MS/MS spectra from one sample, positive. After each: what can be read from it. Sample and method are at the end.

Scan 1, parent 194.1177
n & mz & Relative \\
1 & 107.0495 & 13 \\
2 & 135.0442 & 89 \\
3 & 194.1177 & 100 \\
Composition C11H16NO2+; not identified further. Estimated probability 1.00. It comes off at 5.2 min.

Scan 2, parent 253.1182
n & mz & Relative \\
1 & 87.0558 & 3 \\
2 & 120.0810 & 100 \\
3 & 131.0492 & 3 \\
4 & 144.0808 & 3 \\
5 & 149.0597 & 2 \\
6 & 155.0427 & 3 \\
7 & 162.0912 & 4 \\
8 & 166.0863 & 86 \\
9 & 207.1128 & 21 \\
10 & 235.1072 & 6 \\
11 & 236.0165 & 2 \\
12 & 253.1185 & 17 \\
Tentative: Ser-phe (C12H16N2O4, [M+H]+), NC(CO)C(=O)NC(Cc1ccccc1)C(=O)O, or a close isomer. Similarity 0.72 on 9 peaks. It comes off at 5.1 min.

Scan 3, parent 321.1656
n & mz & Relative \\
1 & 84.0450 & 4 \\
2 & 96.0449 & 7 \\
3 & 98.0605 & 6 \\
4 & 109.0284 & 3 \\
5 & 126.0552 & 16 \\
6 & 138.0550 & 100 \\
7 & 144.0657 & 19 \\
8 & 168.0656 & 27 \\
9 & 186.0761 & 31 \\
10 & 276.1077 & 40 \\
Composition C13H25N2O7+; not identified further. Estimated probability 1.00. It comes off at 5.3 min.

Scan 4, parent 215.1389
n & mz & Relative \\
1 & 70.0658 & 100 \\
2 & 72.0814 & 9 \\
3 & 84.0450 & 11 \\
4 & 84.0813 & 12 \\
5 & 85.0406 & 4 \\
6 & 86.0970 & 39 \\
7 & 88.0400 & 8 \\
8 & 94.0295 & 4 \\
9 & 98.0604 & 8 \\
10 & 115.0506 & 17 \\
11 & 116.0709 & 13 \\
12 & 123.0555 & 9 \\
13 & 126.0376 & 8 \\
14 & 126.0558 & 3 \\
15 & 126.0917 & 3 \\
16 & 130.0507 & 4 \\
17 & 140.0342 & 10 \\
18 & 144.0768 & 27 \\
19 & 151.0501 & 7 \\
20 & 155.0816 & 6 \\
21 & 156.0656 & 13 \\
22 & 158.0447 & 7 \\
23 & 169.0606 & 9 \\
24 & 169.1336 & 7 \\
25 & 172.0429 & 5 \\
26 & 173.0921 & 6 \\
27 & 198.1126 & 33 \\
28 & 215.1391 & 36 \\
Likely formula C10H18N2O3 ([M+H]+, ion C10H19N2O3+). Estimated probability 0.92. It comes off at 5.1 min.
Candidates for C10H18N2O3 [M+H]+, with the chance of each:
- 22% H-Pro-Val-OH, CC(C)C(NC(=O)C1CCCN1)C(=O)O
- 78% other

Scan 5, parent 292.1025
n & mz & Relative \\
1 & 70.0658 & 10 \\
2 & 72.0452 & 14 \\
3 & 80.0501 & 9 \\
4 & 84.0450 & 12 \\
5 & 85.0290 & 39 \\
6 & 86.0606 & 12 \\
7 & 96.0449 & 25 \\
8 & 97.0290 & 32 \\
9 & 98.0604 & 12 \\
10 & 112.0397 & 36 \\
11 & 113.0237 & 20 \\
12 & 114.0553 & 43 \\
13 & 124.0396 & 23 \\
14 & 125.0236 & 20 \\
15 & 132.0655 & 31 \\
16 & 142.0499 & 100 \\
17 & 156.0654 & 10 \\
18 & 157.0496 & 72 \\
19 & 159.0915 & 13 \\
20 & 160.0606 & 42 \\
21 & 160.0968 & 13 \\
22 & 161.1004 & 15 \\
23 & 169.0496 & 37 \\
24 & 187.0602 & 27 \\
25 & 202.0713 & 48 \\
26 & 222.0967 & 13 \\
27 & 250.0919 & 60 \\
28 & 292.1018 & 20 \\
Composition C11H18NO8+; not identified further. Estimated probability 1.00. It comes off at 5.3 min.

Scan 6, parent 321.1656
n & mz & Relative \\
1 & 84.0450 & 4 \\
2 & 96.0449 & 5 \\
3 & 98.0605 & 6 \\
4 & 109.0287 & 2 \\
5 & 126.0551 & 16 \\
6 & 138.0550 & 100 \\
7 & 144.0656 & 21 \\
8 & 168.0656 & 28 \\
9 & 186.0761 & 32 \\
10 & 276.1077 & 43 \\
Composition C13H25N2O7+; not identified further. Likely class: Organooxygen compounds. Estimated probability 1.00. It comes off at 5.7 min.

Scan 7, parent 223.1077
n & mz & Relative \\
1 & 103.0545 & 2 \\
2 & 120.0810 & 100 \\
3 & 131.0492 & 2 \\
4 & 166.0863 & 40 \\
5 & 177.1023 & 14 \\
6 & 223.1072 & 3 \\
C11H14N2O3, seen as [M+H]+. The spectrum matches Glycyl-L-phenylalanine, NCC(=O)NC(Cc1ccccc1)C(=O)O (MSI level 2). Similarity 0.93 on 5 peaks. It comes off at 5.5 min.

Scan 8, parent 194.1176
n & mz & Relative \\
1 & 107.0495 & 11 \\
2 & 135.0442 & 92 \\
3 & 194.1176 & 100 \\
Composition C11H16NO2+; not identified further. Estimated probability 1.00. It comes off at 5.6 min.

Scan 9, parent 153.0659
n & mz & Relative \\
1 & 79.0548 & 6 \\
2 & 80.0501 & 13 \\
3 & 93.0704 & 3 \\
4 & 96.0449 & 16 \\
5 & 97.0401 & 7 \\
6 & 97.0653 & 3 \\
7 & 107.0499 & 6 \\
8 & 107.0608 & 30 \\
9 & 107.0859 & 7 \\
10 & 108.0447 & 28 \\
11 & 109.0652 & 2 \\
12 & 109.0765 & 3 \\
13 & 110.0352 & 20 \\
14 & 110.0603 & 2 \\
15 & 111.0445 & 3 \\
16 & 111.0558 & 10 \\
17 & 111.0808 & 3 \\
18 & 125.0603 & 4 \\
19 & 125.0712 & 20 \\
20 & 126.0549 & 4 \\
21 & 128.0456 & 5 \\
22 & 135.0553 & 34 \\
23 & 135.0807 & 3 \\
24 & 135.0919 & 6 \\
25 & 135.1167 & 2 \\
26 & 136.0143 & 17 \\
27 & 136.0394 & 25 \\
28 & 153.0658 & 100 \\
Composition C7H9N2O2+; not identified further. Estimated probability 0.99. It comes off at 5.1 min.

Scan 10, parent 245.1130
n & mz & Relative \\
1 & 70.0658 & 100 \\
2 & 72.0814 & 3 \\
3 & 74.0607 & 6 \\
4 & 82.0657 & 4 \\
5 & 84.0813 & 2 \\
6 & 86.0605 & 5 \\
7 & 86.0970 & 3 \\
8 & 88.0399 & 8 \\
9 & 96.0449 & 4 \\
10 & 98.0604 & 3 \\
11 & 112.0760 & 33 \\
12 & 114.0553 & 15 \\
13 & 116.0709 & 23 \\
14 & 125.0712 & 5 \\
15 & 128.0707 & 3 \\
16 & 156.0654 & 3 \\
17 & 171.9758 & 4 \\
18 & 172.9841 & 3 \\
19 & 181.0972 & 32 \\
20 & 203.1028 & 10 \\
Likely formula C10H16N2O5 ([M+H]+, ion C10H17N2O5+). Estimated probability 0.97. It comes off at 5.5 min.
Candidates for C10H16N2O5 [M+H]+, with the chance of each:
- 9% CC(=O)N1CCCC1C(=O)NC(CO)C(=O)O (in silico)
- 3% Prolylglutamic acid, O=C(O)CCC(NC(=O)C1CCCN1)C(=O)O
- 88% other

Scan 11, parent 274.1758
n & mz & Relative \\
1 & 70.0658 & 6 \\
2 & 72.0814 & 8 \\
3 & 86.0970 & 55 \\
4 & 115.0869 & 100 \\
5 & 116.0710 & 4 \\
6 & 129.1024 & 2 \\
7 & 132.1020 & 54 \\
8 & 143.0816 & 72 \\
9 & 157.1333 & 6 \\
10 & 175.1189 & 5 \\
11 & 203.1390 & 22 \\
Likely formula C12H23N3O4 ([M+H]+, ion C12H24N3O4+). Estimated probability 1.00. It comes off at 5.8 min.
Candidates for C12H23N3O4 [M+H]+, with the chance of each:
- 19% Ala-Ala-Leu, CC(C)CC(NC(=O)C(C)NC(=O)C(C)N)C(=O)O
- 14% Ala-Ala-Ile, CCC(C)C(NC(=O)C(C)NC(=O)C(C)N)C(=O)O
- 67% other

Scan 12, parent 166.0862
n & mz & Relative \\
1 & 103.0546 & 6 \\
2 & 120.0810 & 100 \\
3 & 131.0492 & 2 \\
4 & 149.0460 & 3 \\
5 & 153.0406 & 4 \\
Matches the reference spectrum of Phenylalanine. Formula C9H11NO2, ion [M+H]+, structure NC(Cc1ccccc1)C(=O)O. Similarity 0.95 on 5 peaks. May be an in-source fragment of scan 7. It comes off at 5.5 min.

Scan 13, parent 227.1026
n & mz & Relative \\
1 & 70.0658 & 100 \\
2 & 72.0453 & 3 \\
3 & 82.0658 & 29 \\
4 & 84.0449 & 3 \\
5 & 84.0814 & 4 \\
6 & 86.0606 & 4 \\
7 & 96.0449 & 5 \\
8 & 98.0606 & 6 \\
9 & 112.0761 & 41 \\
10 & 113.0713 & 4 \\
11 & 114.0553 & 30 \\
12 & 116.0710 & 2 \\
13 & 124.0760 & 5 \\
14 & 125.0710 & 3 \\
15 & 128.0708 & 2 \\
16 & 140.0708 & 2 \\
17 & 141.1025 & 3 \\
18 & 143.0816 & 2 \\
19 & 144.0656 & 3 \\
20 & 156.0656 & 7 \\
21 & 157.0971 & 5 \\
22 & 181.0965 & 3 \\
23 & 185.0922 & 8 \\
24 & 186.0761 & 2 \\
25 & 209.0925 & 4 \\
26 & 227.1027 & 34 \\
Composition C10H15N2O4+; not identified further. Estimated probability 0.99. It comes off at 5.8 min.

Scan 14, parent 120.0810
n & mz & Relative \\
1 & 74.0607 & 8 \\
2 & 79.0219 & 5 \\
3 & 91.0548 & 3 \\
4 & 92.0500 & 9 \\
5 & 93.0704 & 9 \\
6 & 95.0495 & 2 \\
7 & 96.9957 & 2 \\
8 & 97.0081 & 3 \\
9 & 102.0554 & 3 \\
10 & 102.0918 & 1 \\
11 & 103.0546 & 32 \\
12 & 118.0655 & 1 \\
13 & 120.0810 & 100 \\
Composition C8H10N+; not identified further. May be an in-source fragment. Estimated probability 1.00. It comes off at 5.5 min.

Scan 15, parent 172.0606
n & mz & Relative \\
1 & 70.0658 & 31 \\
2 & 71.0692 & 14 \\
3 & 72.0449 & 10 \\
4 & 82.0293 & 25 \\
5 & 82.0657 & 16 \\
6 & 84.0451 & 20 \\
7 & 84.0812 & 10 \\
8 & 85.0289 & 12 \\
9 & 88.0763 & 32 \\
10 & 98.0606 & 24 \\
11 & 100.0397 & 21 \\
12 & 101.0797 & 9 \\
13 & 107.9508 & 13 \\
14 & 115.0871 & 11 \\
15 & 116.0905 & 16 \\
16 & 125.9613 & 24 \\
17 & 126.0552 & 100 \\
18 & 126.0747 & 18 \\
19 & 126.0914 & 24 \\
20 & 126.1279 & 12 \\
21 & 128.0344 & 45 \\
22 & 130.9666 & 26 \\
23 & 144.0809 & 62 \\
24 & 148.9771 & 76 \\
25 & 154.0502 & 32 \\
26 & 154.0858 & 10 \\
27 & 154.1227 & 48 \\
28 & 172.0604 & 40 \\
Composition C7H10NO4+; not identified further. Estimated probability 0.99. It comes off at 5.4 min.
Candidates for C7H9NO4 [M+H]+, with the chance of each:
- 13% 2-(ethynylamino)pentanedioic acid, C#CNC(CCC(=O)O)C(=O)O
- 87% other

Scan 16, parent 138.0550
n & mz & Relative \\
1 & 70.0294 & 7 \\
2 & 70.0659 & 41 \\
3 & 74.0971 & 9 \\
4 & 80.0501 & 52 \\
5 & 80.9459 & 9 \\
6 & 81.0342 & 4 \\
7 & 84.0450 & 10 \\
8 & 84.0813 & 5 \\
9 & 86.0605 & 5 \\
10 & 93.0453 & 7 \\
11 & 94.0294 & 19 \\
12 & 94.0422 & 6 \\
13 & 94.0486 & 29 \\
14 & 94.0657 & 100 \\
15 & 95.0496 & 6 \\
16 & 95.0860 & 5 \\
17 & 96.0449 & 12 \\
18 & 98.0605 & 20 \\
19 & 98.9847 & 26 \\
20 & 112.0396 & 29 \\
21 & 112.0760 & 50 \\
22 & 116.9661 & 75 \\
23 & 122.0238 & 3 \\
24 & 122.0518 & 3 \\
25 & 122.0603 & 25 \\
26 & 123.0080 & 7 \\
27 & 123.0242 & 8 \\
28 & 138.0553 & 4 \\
Composition C7H8NO2+; not identified further. Estimated probability 0.94. It comes off at 5.2 min.

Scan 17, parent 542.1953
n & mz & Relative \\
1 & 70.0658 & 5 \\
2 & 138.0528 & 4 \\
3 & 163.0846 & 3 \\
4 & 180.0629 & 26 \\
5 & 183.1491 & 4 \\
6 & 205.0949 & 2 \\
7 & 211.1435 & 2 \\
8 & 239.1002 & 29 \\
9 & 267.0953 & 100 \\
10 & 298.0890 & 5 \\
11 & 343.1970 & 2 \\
No confident match or formula. It comes off at 5.7 min.

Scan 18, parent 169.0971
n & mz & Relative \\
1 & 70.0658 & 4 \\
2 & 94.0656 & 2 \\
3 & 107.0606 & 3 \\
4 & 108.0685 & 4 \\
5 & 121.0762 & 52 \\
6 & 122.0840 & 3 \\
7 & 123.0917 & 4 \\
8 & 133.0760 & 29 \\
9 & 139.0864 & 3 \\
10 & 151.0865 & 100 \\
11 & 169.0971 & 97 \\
Likely formula C8H12N2O2 ([M+H]+, ion C8H13N2O2+). Estimated probability 0.97. It comes off at 5.5 min.
Candidates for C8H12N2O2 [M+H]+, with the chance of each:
- 24% 2-[5-(2-hydroxyethyl)pyrazin-2-yl]ethanol, OCCc1cnc(CCO)cn1
- 15% 2-[6-(2-hydroxyethyl)pyrazin-2-yl]ethanol, OCCc1cncc(CCO)n1
- 4% 2-[3-(2-hydroxyethyl)pyrazin-2-yl]ethanol, OCCc1nccnc1CCO
- 57% other

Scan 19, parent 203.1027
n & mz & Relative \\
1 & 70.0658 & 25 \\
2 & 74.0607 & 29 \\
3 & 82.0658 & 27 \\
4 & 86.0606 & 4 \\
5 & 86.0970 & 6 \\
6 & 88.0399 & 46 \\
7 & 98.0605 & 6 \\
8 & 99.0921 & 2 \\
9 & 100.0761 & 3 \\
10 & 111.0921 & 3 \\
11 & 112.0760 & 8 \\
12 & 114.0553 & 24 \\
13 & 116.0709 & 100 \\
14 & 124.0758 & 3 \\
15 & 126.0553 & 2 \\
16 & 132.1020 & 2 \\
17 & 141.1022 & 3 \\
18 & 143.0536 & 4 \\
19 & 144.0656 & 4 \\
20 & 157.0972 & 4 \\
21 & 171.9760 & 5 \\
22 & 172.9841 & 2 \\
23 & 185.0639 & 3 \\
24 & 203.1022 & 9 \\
Composition C8H15N2O4+; not identified further. Estimated probability 0.98. It comes off at 5.7 min.
Candidates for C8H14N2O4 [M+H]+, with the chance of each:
- 20% Ser-Pro, NC(CO)C(=O)N1CCCC1C(=O)O
- 80% other

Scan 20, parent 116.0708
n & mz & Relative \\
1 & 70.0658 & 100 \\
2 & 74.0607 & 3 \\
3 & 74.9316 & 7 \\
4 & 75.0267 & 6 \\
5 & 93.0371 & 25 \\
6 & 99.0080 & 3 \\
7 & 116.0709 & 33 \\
Likely formula C5H9NO2 ([M+H]+, ion C5H10NO2+). Estimated probability 0.95. It comes off at 5.4 min.
Candidates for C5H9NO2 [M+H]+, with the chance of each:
- 36% Proline, O=C(O)C1CCCN1
- 11% 2-(prop-1-enylamino)acetic acid, CC=CNCC(=O)O
- 3% 2-iminopentanoic acid, CCCC(=N)C(=O)O
- 50% other

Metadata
Organism: Streptomyces clavuligerus
Acquired on: Q Exactive
Run details: genotype: nocE overexpression; extract: methanol
Dataset: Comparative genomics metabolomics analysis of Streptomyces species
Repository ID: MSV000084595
